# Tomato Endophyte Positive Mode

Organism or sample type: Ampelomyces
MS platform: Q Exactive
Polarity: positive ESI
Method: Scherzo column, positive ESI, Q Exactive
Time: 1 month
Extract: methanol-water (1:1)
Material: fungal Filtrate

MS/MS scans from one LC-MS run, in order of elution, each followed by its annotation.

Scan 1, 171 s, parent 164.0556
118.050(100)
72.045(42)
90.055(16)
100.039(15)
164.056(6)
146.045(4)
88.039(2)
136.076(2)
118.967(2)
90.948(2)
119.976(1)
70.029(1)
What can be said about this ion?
Composition C5H10NO5+; not identified further. Class: Carboxylic acids and derivatives. Estimated probability 1.00.
Peaks: m/z 72.045 C3H6NO+ loss of C2H4O4; m/z 90.055 C3H8NO2+ loss of C2H2O3; m/z 100.039 C4H6NO2+ loss of CH2O2 + H2O; m/z 118.050 C4H8NO3+ loss of CH2O2; m/z 146.045 C5H8NO4+ loss of H2O; m/z 164.056 C5H10NO5+ (precursor)

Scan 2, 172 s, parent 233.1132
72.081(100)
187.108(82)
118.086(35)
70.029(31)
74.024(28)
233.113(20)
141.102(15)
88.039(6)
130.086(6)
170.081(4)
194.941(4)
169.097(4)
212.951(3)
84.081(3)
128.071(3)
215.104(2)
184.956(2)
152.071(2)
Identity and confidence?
Ion C9H17N2O5+, likely [M+H]+ of C9H16N2O5; structure open. Estimated probability 0.98.
Chance of each structure for C9H16N2O5 [M+H]+: CC(C)C(NC(=O)CC(N)C(=O)O)C(=O)O (46%); Aspartyl-Valine, CC(C)C(NC(=O)C(N)CC(=O)O)C(=O)O (17%); not listed (37%)
Peaks: m/z 70.029 C3H4NO+ loss of C6H13NO4; m/z 72.081 C4H10N+ loss of C5H7NO5; m/z 74.024 C2H4NO2+ loss of C7H13NO3; m/z 88.039 C3H6NO2+ loss of C6H11NO3; m/z 118.086 C5H12NO2+ loss of C4H5NO3; m/z 130.086 C6H12NO2+ loss of C3H5NO3; m/z 141.102 C7H13N2O+ loss of C2H4O4; m/z 170.081 C8H12NO3+ loss of CH5NO2; m/z 187.108 C8H15N2O3+ loss of CH2O2; m/z 233.113 C9H17N2O5+ (precursor)

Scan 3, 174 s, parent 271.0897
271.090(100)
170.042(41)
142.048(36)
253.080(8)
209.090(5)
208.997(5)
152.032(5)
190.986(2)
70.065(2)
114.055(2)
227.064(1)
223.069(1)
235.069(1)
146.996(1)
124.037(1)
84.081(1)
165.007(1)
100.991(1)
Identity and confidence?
Ion C9H16N2NaO6+, likely [M+Na]+ of C9H16N2O6; structure open. Estimated probability 0.97.
Peaks: m/z 70.065 C4H8N+; m/z 142.048 C4H9NNaO3+ loss of C5H7NO3; m/z 152.032 C5H7NNaO3+ loss of C4H9NO3; m/z 170.042 C5H9NNaO4+ loss of C4H7NO2; m/z 209.090 C8H14N2NaO3+ loss of CH2O3; m/z 253.080 C9H14N2NaO5+ loss of H2O; m/z 271.090 C9H16N2NaO6+ (precursor)

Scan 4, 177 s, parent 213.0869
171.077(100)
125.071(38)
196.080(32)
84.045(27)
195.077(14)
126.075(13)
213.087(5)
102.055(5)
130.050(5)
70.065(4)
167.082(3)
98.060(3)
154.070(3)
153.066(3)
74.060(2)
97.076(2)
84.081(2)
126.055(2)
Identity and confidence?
Composition C9H13N2O4+; not identified further. Estimated probability 0.99.
Peaks: m/z 70.065 C4H8N+ loss of C5H5NO4; m/z 84.045 C4H6NO+ loss of C5H7NO3; m/z 102.055 C4H8NO2+ loss of C5H5NO2; m/z 125.071 C6H9N2O+ loss of C3H4O3; m/z 130.050 C5H8NO3+ loss of C4H5NO; m/z 171.077 C7H11N2O3+ loss of C2H2O; m/z 195.077 C9H11N2O3+ loss of H2O; m/z 213.087 C9H13N2O4+ (precursor)

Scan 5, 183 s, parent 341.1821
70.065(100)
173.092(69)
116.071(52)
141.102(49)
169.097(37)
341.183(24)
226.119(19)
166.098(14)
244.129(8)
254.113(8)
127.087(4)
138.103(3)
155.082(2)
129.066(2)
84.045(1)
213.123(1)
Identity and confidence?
Ion C15H25N4O5+, likely [M+H]+ of C15H24N4O5; structure open. Class: Polypeptides. Estimated probability 1.00.
Chance of each structure for C15H24N4O5 [M+H]+: CC(NC(=O)C1CCCN1)C(=O)NCC(=O)N1CCCC1C(=O)O (in silico) (23%); not listed (77%)
Peaks: m/z 70.065 C4H8N+; m/z 116.071 C5H10NO2+; m/z 141.102 C7H13N2O+; m/z 166.098 C8H12N3O+ loss of C7H13NO4; m/z 169.097 C8H13N2O2+ loss of C7H12N2O3; m/z 173.092 C7H13N2O3+ loss of C8H12N2O2; m/z 226.119 C10H16N3O3+ loss of C5H9NO2; m/z 244.129 C10H18N3O4+ loss of C5H7NO; m/z 254.113 C11H16N3O4+ loss of C4H9NO; m/z 341.183 C15H25N4O5+ (precursor)

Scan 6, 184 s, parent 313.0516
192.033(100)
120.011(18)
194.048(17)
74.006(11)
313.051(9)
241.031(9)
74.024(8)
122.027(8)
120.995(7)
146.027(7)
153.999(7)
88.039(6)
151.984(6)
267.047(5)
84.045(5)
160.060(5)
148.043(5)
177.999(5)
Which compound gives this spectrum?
Ion C9H17N2O6S2+, likely [M+H]+ of C9H16N2O6S2; structure open. Estimated probability 0.99.
Chance of each structure for C9H16N2O6S2 [M+H]+: CC(O)C(=O)NC(CSSCC(N)C(=O)O)C(=O)O (in silico) (22%); not listed (78%)
Peaks: m/z 74.006 C2H4NS+; m/z 74.024 C2H4NO2+; m/z 84.045 C4H6NO+; m/z 88.039 C3H6NO2+; m/z 120.011 C3H6NO2S+ loss of C6H11NO4S; m/z 120.995 C3H5O3S+ loss of C6H12N2O3S; m/z 122.027 C3H8NO2S+ loss of C6H9NO4S; m/z 146.027 C5H8NO2S+ loss of C4H9NO4S; m/z 148.043 C5H10NO2S+ loss of C4H7NO4S; m/z 151.984 C3H6NO2S2+ loss of C6H11NO4; m/z 153.999 C3H8NO2S2+ loss of C6H9NO4; m/z 160.060 C6H10NO4+ loss of C3H7NO2S2; m/z 177.999 C5H8NO2S2+ loss of C4H9NO4; m/z 192.033 C6H10NO4S+ loss of C3H7NO2S; m/z 194.048 C6H12NO4S+ loss of C3H5NO2S; m/z 241.031 C6H13N2O4S2+ loss of C3H4O2; m/z 267.047 C8H15N2O4S2+ loss of CH2O2; m/z 313.051 C9H17N2O6S2+ (precursor)

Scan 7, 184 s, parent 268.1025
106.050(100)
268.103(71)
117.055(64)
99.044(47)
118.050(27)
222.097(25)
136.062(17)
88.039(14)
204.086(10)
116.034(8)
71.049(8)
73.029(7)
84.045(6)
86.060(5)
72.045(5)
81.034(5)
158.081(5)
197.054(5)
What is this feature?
Composition C9H18NO8+; not identified further. Estimated probability 1.00.
Peaks: m/z 71.049 C4H7O+ loss of C5H11NO7; m/z 72.045 C3H6NO+ loss of C6H12O7; m/z 73.029 C3H5O2+ loss of C6H13NO6; m/z 81.034 C5H5O+ loss of C4H13NO7; m/z 84.045 C4H6NO+ loss of C5H12O7; m/z 86.060 C4H8NO+ loss of C5H10O7; m/z 88.039 C3H6NO2+ loss of C6H12O6; m/z 99.044 C5H7O2+ loss of C4H11NO6; m/z 106.050 C3H8NO3+ loss of C6H10O5; m/z 116.034 C4H6NO3+ loss of C5H12O5; m/z 117.055 C5H9O3+ loss of C4H9NO5; m/z 118.050 C4H8NO3+ loss of C5H10O5; m/z 158.081 C7H12NO3+ loss of C2H6O5; m/z 204.086 C8H14NO5+ loss of CH2O2 + H2O; m/z 222.097 C8H16NO6+ loss of CH2O2; m/z 268.103 C9H18NO8+ (precursor)

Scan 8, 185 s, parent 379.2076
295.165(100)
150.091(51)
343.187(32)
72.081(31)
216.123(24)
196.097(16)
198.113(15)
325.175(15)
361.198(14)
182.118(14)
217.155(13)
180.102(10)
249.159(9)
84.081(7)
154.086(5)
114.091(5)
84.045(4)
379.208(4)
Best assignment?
Ion C16H31N2O8+, likely [M+H]+ of C16H30N2O8; structure open. Class: Carboxylic acids and derivatives. Estimated probability 0.98.
Chance of each structure for C16H30N2O8 [M+H]+: CC(C)C(NC(=O)C(NCC(=O)C(O)C(O)C(O)CO)C(C)C)C(=O)O (in silico) (12%); CC(C)C(NC(=O)C(NCC1(O)OC(CO)C(O)C1O)C(C)C)C(=O)O (in silico) (4%); not listed (84%)
Peaks: m/z 72.081 C4H10N+; m/z 84.045 C4H6NO+; m/z 84.081 C5H10N+; m/z 114.091 C6H12NO+; m/z 150.091 C9H12NO+; m/z 154.086 C8H12NO2+; m/z 180.102 C10H14NO2+ loss of C6H17NO6; m/z 182.118 C10H16NO2+ loss of C6H15NO6; m/z 196.097 C10H14NO3+ loss of C6H17NO5; m/z 198.113 C10H16NO3+ loss of C6H15NO5; m/z 216.123 C10H18NO4+ loss of C6H13NO4; m/z 217.155 C10H21N2O3+ loss of C6H10O5; m/z 249.159 C14H21N2O2+ loss of C2H10O6; m/z 295.165 C15H23N2O4+ loss of CH8O4; m/z 325.175 C16H25N2O5+ loss of 3 H2O; m/z 343.187 C16H27N2O6+ loss of 2 H2O; m/z 361.198 C16H29N2O7+ loss of H2O; m/z 379.208 C16H31N2O8+ (precursor)

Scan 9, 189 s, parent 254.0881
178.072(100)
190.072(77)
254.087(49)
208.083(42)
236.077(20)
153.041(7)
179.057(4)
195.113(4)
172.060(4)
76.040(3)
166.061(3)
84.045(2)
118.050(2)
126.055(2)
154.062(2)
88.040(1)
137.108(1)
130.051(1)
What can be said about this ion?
Ion C9H12N5O4+, likely [M+H]+ of C9H11N5O4; structure open. Estimated probability 0.96.
Chance of each structure for C9H11N5O4 [M+H]+: O=C(O)C(CCO)Nc1nc2[nH]cnc2c(=O)[nH]1 (in silico) (12%); not listed (88%)
Peaks: m/z 153.041 C5H5N4O2+ loss of C4H7NO2; m/z 178.072 C7H8N5O+ loss of C2H4O3; m/z 179.057 C7H7N4O2+ loss of C2H5NO2; m/z 190.072 C8H8N5O+ loss of CH2O2 + H2O; m/z 208.083 C8H10N5O2+ loss of CH2O2; m/z 236.077 C9H10N5O3+ loss of H2O; m/z 254.087 C9H12N5O4+ (precursor)

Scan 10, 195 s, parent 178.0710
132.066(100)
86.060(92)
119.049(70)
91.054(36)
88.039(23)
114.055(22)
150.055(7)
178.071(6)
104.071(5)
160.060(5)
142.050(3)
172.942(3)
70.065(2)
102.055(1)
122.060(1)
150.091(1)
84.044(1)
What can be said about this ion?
Ion C6H12NO5+, likely [M+H]+ of C6H11NO5; structure open. Estimated probability 0.99.
Chance of each structure for C6H11NO5 [M+H]+: 2-(carboxymethylamino)-3-hydroxybutanoic acid, CC(O)C(NCC(=O)O)C(=O)O (50%); N-(2-hydroxyethyl)iminodiacetic acid, O=C(O)CN(CCO)CC(=O)O (4%); not listed (46%)
Peaks: m/z 86.060 C4H8NO+ loss of C2H4O4; m/z 88.039 C3H6NO2+ loss of C3H6O3; m/z 104.071 C4H10NO2+ loss of C2H2O3; m/z 114.055 C5H8NO2+ loss of CH2O2 + H2O; m/z 132.066 C5H10NO3+ loss of CH2O2; m/z 160.060 C6H10NO4+ loss of H2O; m/z 178.071 C6H12NO5+ (precursor)

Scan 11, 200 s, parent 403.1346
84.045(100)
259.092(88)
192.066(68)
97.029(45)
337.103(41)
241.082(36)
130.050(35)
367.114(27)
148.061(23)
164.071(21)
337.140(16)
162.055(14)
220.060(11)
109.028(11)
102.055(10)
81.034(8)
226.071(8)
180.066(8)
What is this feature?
Best formula C16H22N2O10 as [M+H]+; not identified further.
Peaks: m/z 81.034 C5H5O+; m/z 84.045 C4H6NO+; m/z 97.029 C5H5O2+; m/z 102.055 C4H8NO2+; m/z 109.028 C6H5O2+; m/z 130.050 C5H8NO3+; m/z 148.061 C5H10NO4+; m/z 162.055 C9H8NO2+; m/z 164.071 C9H10NO2+; m/z 180.066 C9H10NO3+; m/z 192.066 C10H10NO3+; m/z 220.060 C11H10NO4+ loss of C5H13NO6; m/z 226.071 C10H12NO5+ loss of C6H11NO5; m/z 241.082 C10H13N2O5+ loss of C6H10O5; m/z 259.092 C10H15N2O6+ loss of C6H8O4; m/z 337.103 C15H17N2O7+ loss of CH6O3; m/z 367.114 C16H19N2O8+ loss of 2 H2O

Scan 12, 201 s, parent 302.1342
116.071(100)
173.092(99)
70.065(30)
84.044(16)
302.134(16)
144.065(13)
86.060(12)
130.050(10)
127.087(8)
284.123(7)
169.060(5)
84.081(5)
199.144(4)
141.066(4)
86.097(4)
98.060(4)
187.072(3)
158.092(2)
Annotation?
Ion C12H20N3O6+, likely [M+H]+ of C12H19N3O6; structure open. Estimated probability 0.98.
Chance of each structure for C12H19N3O6 [M+H]+: NC(CCC(=O)NCC(=O)N1CCCC1C(=O)O)C(=O)O (in silico) (22%); not listed (78%)
Peaks: m/z 70.065 C4H8N+; m/z 84.044 C4H6NO+; m/z 84.081 C5H10N+; m/z 86.060 C4H8NO+; m/z 86.097 C5H12N+; m/z 98.060 C5H8NO+; m/z 116.071 C5H10NO2+ loss of C7H10N2O4; m/z 127.087 C6H11N2O+ loss of C6H9NO5; m/z 130.050 C5H8NO3+ loss of C7H12N2O3; m/z 141.066 C6H9N2O2+ loss of C6H11NO4; m/z 144.065 C6H10NO3+ loss of C6H10N2O3; m/z 169.060 C7H9N2O3+ loss of C5H11NO3; m/z 173.092 C7H13N2O3+ loss of C5H7NO3; m/z 199.144 C10H19N2O2+ loss of C2HNO4; m/z 284.123 C12H18N3O5+ loss of H2O; m/z 302.134 C12H20N3O6+ (precursor)

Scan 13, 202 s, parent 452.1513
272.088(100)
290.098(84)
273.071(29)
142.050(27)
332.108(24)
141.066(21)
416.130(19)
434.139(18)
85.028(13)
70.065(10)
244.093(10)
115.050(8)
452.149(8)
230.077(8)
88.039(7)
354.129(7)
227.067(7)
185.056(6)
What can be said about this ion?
Ion formula probably C16H26N3O12+. Estimated probability 0.89.
Peaks: m/z 70.065 C4H8N+; m/z 85.028 C4H5O2+; m/z 88.039 C3H6NO2+; m/z 115.050 C4H7N2O2+; m/z 141.066 C6H9N2O2+; m/z 142.050 C6H8NO3+; m/z 185.056 C7H9N2O4+; m/z 227.067 C9H11N2O5+; m/z 230.077 C8H12N3O5+; m/z 244.093 C9H14N3O5+; m/z 272.088 C10H14N3O6+ loss of C6H12O6; m/z 273.071 C10H13N2O7+ loss of C6H13NO5; m/z 290.098 C10H16N3O7+ loss of C6H10O5; m/z 332.108 C12H18N3O8+ loss of C4H8O4; m/z 354.129 C15H20N3O7+ loss of CH6O5; m/z 416.130 C16H22N3O10+ loss of 2 H2O; m/z 434.139 C16H24N3O11+ loss of H2O; m/z 452.149 C16H26N3O12+ (precursor)

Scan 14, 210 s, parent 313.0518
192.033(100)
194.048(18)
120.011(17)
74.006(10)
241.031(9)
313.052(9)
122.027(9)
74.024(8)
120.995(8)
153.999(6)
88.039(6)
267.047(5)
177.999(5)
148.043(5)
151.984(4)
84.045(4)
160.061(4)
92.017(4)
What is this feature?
Ion C9H17N2O6S2+, likely [M+H]+ of C9H16N2O6S2; structure open. Estimated probability 0.99.
Chance of each structure for C9H16N2O6S2 [M+H]+: CC(O)C(=O)NC(CSSCC(N)C(=O)O)C(=O)O (in silico) (22%); not listed (78%)
Peaks: m/z 74.006 C2H4NS+; m/z 74.024 C2H4NO2+; m/z 88.039 C3H6NO2+; m/z 120.011 C3H6NO2S+ loss of C6H11NO4S; m/z 120.995 C3H5O3S+ loss of C6H12N2O3S; m/z 122.027 C3H8NO2S+ loss of C6H9NO4S; m/z 148.043 C5H10NO2S+ loss of C4H7NO4S; m/z 151.984 C3H6NO2S2+ loss of C6H11NO4; m/z 153.999 C3H8NO2S2+ loss of C6H9NO4; m/z 177.999 C5H8NO2S2+ loss of C4H9NO4; m/z 192.033 C6H10NO4S+ loss of C3H7NO2S; m/z 194.048 C6H12NO4S+ loss of C3H5NO2S; m/z 241.031 C6H13N2O4S2+ loss of C3H4O2; m/z 267.047 C8H15N2O4S2+ loss of CH2O2; m/z 313.052 C9H17N2O6S2+ (precursor)

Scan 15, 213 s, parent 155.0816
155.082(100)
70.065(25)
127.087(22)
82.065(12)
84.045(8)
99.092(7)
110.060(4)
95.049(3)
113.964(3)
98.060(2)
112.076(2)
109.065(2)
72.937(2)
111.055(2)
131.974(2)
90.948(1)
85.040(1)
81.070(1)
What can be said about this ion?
Composition C7H11N2O2+; not identified further. Estimated probability 1.00.
Peaks: m/z 70.065 C4H8N+ loss of C3H3NO2; m/z 81.070 C6H9+ loss of CH2N2O2; m/z 82.065 C5H8N+ loss of C2H3NO2; m/z 84.045 C4H6NO+ loss of C3H5NO; m/z 85.040 C3H5N2O+ loss of C4H6O; m/z 95.049 C6H7O+ loss of CH4N2O; m/z 98.060 C5H8NO+ loss of C2H3NO; m/z 99.092 C5H11N2+ loss of C2O2; m/z 110.060 C6H8NO+ loss of CH3NO; m/z 111.055 C5H7N2O+ loss of C2H4O; m/z 112.076 C6H10NO+ loss of HNCO; m/z 127.087 C6H11N2O+ loss of CO; m/z 155.082 C7H11N2O2+ (precursor)

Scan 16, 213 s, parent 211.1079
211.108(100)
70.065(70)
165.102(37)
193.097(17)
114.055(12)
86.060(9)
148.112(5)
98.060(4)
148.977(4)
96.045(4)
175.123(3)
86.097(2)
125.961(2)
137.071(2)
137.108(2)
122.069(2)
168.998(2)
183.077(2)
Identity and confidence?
Composition C10H15N2O3+; not identified further. Estimated probability 1.00.
Peaks: m/z 70.065 C4H8N+ loss of C6H7NO3; m/z 86.060 C4H8NO+ loss of C6H7NO2; m/z 96.045 C5H6NO+ loss of C5H9NO2; m/z 98.060 C5H8NO+ loss of C5H7NO2; m/z 114.055 C5H8NO2+ loss of C5H7NO; m/z 165.102 C9H13N2O+ loss of CH2O2; m/z 193.097 C10H13N2O2+ loss of H2O; m/z 211.108 C10H15N2O3+ (precursor)

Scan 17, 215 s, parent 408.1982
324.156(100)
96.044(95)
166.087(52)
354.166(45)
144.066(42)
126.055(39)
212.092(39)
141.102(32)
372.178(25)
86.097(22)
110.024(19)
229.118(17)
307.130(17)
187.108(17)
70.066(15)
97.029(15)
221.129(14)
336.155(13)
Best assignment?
Ion C16H30N3O9+, likely [M+H]+ of C16H29N3O9; structure open. Estimated probability 0.98.
Peaks: m/z 70.066 C4H8N+; m/z 86.097 C5H12N+; m/z 96.044 C5H6NO+; m/z 97.029 C5H5O2+; m/z 110.024 C5H4NO2+; m/z 126.055 C6H8NO2+; m/z 141.102 C7H13N2O+; m/z 144.066 C6H10NO3+; m/z 166.087 C9H12NO2+; m/z 187.108 C8H15N2O3+; m/z 212.092 C10H14NO4+ loss of C6H16N2O5; m/z 221.129 C12H17N2O2+ loss of C4H13NO7; m/z 229.118 C10H17N2O4+ loss of C6H13NO5; m/z 307.130 C15H19N2O5+ loss of CH11NO4; m/z 324.156 C15H22N3O5+ loss of CH8O4; m/z 336.155 C16H22N3O5+ loss of H8O4; m/z 354.166 C16H24N3O6+ loss of 3 H2O

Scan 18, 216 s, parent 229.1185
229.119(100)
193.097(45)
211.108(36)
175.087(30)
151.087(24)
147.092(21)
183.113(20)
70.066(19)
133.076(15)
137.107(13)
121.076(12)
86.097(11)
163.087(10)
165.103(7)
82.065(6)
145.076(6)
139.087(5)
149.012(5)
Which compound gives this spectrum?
Composition C10H17N2O4+; not identified further. Estimated probability 1.00.
Peaks: m/z 70.066 C4H8N+ loss of C6H9NO4; m/z 82.065 C5H8N+ loss of C5H9NO4; m/z 86.097 C5H12N+ loss of C5H5NO4; m/z 121.076 C7H9N2+ loss of C3H8O4; m/z 133.076 C8H9N2+ loss of C2H8O4; m/z 137.107 C8H13N2+ loss of C2H4O4; m/z 139.087 C7H11N2O+ loss of C3H6O3; m/z 145.076 C9H9N2+ loss of CH8O4; m/z 147.092 C9H11N2+ loss of CH6O4; m/z 151.087 C8H11N2O+ loss of C2H6O3; m/z 163.087 C9H11N2O+ loss of CH6O3; m/z 165.103 C9H13N2O+ loss of CH2O2 + H2O; m/z 175.087 C10H11N2O+ loss of 3 H2O; m/z 183.113 C9H15N2O2+ loss of CH2O2; m/z 193.097 C10H13N2O2+ loss of 2 H2O; m/z 211.108 C10H15N2O3+ loss of H2O; m/z 229.119 C10H17N2O4+ (precursor)

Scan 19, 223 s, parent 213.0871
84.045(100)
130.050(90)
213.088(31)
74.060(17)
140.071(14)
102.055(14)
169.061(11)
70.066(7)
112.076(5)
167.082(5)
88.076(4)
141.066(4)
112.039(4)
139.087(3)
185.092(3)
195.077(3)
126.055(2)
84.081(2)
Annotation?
Composition C9H13N2O4+; not identified further. Class: Carboxylic acids and derivatives. Estimated probability 1.00.
Peaks: m/z 70.066 C4H8N+ loss of C5H5NO4; m/z 74.060 C3H8NO+ loss of C6H5NO3; m/z 84.045 C4H6NO+ loss of C5H7NO3; m/z 88.076 C4H10NO+ loss of C5H3NO3; m/z 102.055 C4H8NO2+ loss of C5H5NO2; m/z 112.076 C6H10NO+ loss of C3H3NO3; m/z 130.050 C5H8NO3+ loss of C4H5NO; m/z 140.071 C7H10NO2+ loss of C2H3NO2; m/z 141.066 C6H9N2O2+ loss of C3H4O2; m/z 167.082 C8H11N2O2+ loss of CH2O2; m/z 169.061 C7H9N2O3+ loss of C2H4O; m/z 213.088 C9H13N2O4+ (precursor)

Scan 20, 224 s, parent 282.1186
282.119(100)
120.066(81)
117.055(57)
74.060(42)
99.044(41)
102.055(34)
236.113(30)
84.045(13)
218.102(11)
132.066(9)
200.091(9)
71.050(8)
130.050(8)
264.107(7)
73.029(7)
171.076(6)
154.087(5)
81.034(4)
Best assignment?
Ion C10H20NO8+, likely [M+H]+ of C10H19NO8; structure open. Class: Carboxylic acids and derivatives. Estimated probability 0.98.
Chance of each structure for C10H19NO8 [M+H]+: CC(O)C(NC(=O)C(O)CC(O)C(O)CO)C(=O)O (in silico) (11%); not listed (89%)
Peaks: m/z 71.050 C4H7O+; m/z 73.029 C3H5O2+; m/z 74.060 C3H8NO+; m/z 81.034 C5H5O+; m/z 84.045 C4H6NO+ loss of C6H14O7; m/z 99.044 C5H7O2+ loss of C5H13NO6; m/z 102.055 C4H8NO2+ loss of C6H12O6; m/z 117.055 C5H9O3+ loss of C5H11NO5; m/z 120.066 C4H10NO3+ loss of C6H10O5; m/z 130.050 C5H8NO3+ loss of C5H12O5; m/z 132.066 C5H10NO3+ loss of C5H10O5; m/z 154.087 C8H12NO2+ loss of C2H8O6; m/z 200.091 C9H14NO4+ loss of CH6O4; m/z 218.102 C9H16NO5+ loss of CH2O2 + H2O; m/z 236.113 C9H18NO6+ loss of CH2O2; m/z 264.107 C10H18NO7+ loss of H2O; m/z 282.119 C10H20NO8+ (precursor)

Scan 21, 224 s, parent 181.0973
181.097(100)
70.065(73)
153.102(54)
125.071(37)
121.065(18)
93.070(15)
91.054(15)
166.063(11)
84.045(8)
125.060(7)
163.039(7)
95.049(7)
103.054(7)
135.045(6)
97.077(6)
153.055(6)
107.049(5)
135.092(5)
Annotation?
Composition C9H13N2O2+; not identified further. Estimated probability 0.97.
Peaks: m/z 70.065 C4H8N+ loss of C5H5NO2; m/z 84.045 C4H6NO+ loss of C5H7NO; m/z 91.054 C7H7+ loss of C2H6N2O2; m/z 93.070 C7H9+ loss of C2H4N2O2; m/z 95.049 C6H7O+ loss of C3H6N2O; m/z 97.077 C5H9N2+ loss of C4H4O2; m/z 103.054 C8H7+ loss of CH6N2O2; m/z 107.049 C7H7O+ loss of C2H6N2O; m/z 121.065 C8H9O+ loss of CH4N2O; m/z 125.060 C7H9O2+ loss of C2H4N2; m/z 125.071 C6H9N2O+ loss of C3H4O; m/z 135.045 C8H7O2+ loss of CH6N2; m/z 135.092 C8H11N2+ loss of CH2O2; m/z 153.102 C8H13N2O+ loss of CO; m/z 181.097 C9H13N2O2+ (precursor)

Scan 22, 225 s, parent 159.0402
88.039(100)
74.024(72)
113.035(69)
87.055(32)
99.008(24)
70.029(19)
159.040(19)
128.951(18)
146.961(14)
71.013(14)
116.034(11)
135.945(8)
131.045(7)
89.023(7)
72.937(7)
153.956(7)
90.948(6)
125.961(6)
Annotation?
Putatively Dihydroorotic acid (C5H6N2O4, [M+H]+): C1(C(=O)O)CC(=O)NC(=O)N1.
Peaks: m/z 70.029 C3H4NO+ loss of C2H3NO3; m/z 71.013 C3H3O2+ loss of C2H4N2O2; m/z 74.024 C2H4NO2+ loss of C3H3NO2; m/z 87.055 C3H7N2O+ loss of C2O3; m/z 88.039 C3H6NO2+ loss of C2HNO2; m/z 89.023 C3H5O3+ loss of C2H2N2O; m/z 99.008 C4H3O3+ loss of CH4N2O; m/z 113.035 C4H5N2O2+ loss of CH2O2; m/z 116.034 C4H6NO3+ loss of HNCO; m/z 131.045 C4H7N2O3+ loss of CO; m/z 159.040 C5H7N2O4+ (precursor)

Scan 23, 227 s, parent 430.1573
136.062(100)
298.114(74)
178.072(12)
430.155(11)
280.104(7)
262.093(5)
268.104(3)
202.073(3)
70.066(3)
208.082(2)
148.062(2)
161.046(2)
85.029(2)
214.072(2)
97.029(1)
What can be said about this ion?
Ion C16H24N5O9+, likely [M+H]+ of C16H23N5O9; structure open. Estimated probability 0.99.
Chance of each structure for C16H23N5O9 [M+H]+: OCC1OC(Nc2ncnc3c2ncn3C2OC(CO)C(O)C2O)C(O)C(O)C1O (in silico) (10%); N=C1N=CN=C2N(C3OC(CO)C(O)C3O)C=NC12C1OC(CO)C(O)C(O)C1O (7%); O=C(CNc1ncnc2c1ncn2C1OC(CO)C(O)C1O)C(O)C(O)C(O)CO (in silico) (3%); not listed (80%)
Peaks: m/z 136.062 C5H6N5+; m/z 178.072 C7H8N5O+; m/z 298.114 C11H16N5O5+ loss of C5H8O4; m/z 430.155 C16H24N5O9+ (precursor)

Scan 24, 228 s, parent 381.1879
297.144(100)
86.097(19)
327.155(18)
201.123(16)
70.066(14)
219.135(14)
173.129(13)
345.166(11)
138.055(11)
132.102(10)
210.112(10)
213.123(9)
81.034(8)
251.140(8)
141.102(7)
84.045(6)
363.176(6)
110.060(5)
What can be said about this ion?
Ion C15H29N2O9+, likely [M+H]+ of C15H28N2O9; structure open. Estimated probability 0.90.
Peaks: m/z 70.066 C4H8N+; m/z 81.034 C5H5O+; m/z 84.045 C4H6NO+; m/z 86.097 C5H12N+; m/z 110.060 C6H8NO+; m/z 132.102 C6H14NO2+; m/z 138.055 C7H8NO2+; m/z 141.102 C7H13N2O+; m/z 173.129 C8H17N2O2+; m/z 201.123 C9H17N2O3+ loss of C6H12O6; m/z 213.123 C10H17N2O3+ loss of C5H12O6; m/z 219.135 C9H19N2O4+ loss of C6H10O5; m/z 297.144 C14H21N2O5+ loss of CH8O4; m/z 327.155 C15H23N2O6+ loss of 3 H2O; m/z 345.166 C15H25N2O7+ loss of 2 H2O; m/z 363.176 C15H27N2O8+ loss of H2O

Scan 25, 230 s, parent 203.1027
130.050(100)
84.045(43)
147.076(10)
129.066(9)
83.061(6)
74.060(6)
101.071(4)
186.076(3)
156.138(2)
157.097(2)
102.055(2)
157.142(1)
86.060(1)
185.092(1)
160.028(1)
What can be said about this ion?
Composition C8H15N2O4+; not identified further. Estimated probability 1.00.
Peaks: m/z 74.060 C3H8NO+ loss of C5H7NO3; m/z 83.061 C4H7N2+ loss of C4H8O4; m/z 84.045 C4H6NO+ loss of C4H9NO3; m/z 129.066 C5H9N2O2+ loss of C3H6O2; m/z 130.050 C5H8NO3+ loss of C3H7NO; m/z 147.076 C5H11N2O3+ loss of C3H4O

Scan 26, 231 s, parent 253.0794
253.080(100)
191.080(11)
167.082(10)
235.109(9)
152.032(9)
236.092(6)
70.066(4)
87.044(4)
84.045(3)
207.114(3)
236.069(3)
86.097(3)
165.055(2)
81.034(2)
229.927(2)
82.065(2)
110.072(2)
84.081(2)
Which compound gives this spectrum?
Composition C9H14N2NaO5+; not identified further. Another ion of the same compound would help confirm this. Estimated probability 0.98.
Peaks: m/z 70.066 C4H8N+ loss of C5H6NNaO5; m/z 81.034 C5H5O+ loss of C4H9N2NaO4; m/z 82.065 C5H8N+ loss of C4H6NNaO5; m/z 84.045 C4H6NO+ loss of C5H8NNaO4; m/z 84.081 C5H10N+ loss of C4H4NNaO5; m/z 86.097 C5H12N+ loss of C4H2NNaO5; m/z 87.044 C4H7O2+ loss of C5H7N2NaO3; m/z 152.032 C5H7NNaO3+ loss of C4H7NO2; m/z 165.055 C9H9O3+ loss of H5N2NaO2; m/z 167.082 C8H11N2O2+ loss of CH3NaO3; m/z 191.080 C8H12N2NaO2+ loss of CH2O3; m/z 253.080 C9H14N2NaO5+ (precursor)

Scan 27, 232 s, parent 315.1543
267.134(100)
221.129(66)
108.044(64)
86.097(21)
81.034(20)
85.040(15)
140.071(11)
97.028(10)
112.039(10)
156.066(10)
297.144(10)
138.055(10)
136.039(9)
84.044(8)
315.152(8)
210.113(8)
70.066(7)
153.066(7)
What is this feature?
Formula only (level 4): C14H22N2O6, [M+H]+.
Peaks: m/z 70.066 C4H8N+; m/z 81.034 C5H5O+; m/z 84.044 C4H6NO+; m/z 85.040 C3H5N2O+; m/z 86.097 C5H12N+; m/z 97.028 C5H5O2+; m/z 108.044 C6H6NO+; m/z 112.039 C5H6NO2+; m/z 136.039 C7H6NO2+ loss of C7H17NO4; m/z 138.055 C7H8NO2+ loss of C7H15NO4; m/z 140.071 C7H10NO2+ loss of C7H13NO4; m/z 153.066 C7H9N2O2+ loss of C7H14O4; m/z 156.066 C7H10NO3+ loss of C7H13NO3; m/z 210.113 C11H16NO3+ loss of C3H7NO3; m/z 221.129 C12H17N2O2+ loss of C2H6O4; m/z 267.134 C13H19N2O4+ loss of CH4O2; m/z 297.144 C14H21N2O5+ loss of H2O; m/z 315.152 C14H23N2O6+ (precursor)

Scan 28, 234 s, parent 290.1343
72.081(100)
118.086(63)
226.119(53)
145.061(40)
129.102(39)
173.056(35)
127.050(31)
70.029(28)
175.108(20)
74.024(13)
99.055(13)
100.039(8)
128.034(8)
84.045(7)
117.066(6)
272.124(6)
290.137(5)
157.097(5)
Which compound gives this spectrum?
Ion C11H20N3O6+, likely [M+H]+ of C11H19N3O6; structure open. Estimated probability 1.00.
Chance of each structure for C11H19N3O6 [M+H]+: Asp-Gly-Val, CC(C)C(NC(=O)CNC(=O)C(N)CC(=O)O)C(=O)O (14%); CC(C)C(NC(=O)CNC(=O)CC(N)C(=O)O)C(=O)O (in silico) (4%); not listed (82%)
Peaks: m/z 70.029 C3H4NO+; m/z 72.081 C4H10N+; m/z 74.024 C2H4NO2+; m/z 84.045 C4H6NO+; m/z 99.055 C4H7N2O+ loss of C7H13NO5; m/z 100.039 C4H6NO2+ loss of C7H14N2O4; m/z 117.066 C4H9N2O2+ loss of C7H11NO4; m/z 118.086 C5H12NO2+ loss of C6H8N2O4; m/z 127.050 C5H7N2O2+ loss of C6H13NO4; m/z 128.034 C5H6NO3+ loss of C6H14N2O3; m/z 129.102 C6H13N2O+ loss of C5H7NO5; m/z 145.061 C5H9N2O3+ loss of C6H11NO3; m/z 157.097 C7H13N2O2+ loss of C4H7NO4; m/z 173.056 C6H9N2O4+ loss of C5H11NO2; m/z 175.108 C7H15N2O3+ loss of C4H5NO3; m/z 226.119 C10H16N3O3+ loss of CH2O2 + H2O; m/z 272.124 C11H18N3O5+ loss of H2O; m/z 290.137 C11H20N3O6+ (precursor)

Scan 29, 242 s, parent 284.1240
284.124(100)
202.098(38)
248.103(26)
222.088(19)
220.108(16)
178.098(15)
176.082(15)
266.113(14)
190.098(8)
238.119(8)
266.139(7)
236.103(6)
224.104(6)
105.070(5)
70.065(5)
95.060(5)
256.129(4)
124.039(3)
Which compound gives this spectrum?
Ion C12H18N3O5+, likely [M+H]+ of C12H17N3O5; structure open. Estimated probability 0.75.
Peaks: m/z 70.065 C4H8N+; m/z 95.060 C5H7N2+ loss of C7H11NO5; m/z 105.070 C8H9+ loss of C4H9N3O5; m/z 124.039 C6H6NO2+ loss of C6H12N2O3; m/z 176.082 C9H10N3O+ loss of C3H8O4; m/z 178.098 C9H12N3O+ loss of C3H6O4; m/z 190.098 C10H12N3O+ loss of C2H6O4; m/z 202.098 C11H12N3O+ loss of CH6O4; m/z 220.108 C11H14N3O2+ loss of CH2O2 + H2O; m/z 222.088 C10H12N3O3+ loss of C2H6O2; m/z 224.104 C10H14N3O3+ loss of C2H4O2; m/z 236.103 C11H14N3O3+ loss of CH4O2; m/z 238.119 C11H16N3O3+ loss of CH2O2; m/z 248.103 C12H14N3O3+ loss of 2 H2O; m/z 256.129 C11H18N3O4+ loss of CO; m/z 266.113 C12H16N3O4+ loss of H2O; m/z 284.124 C12H18N3O5+ (precursor)
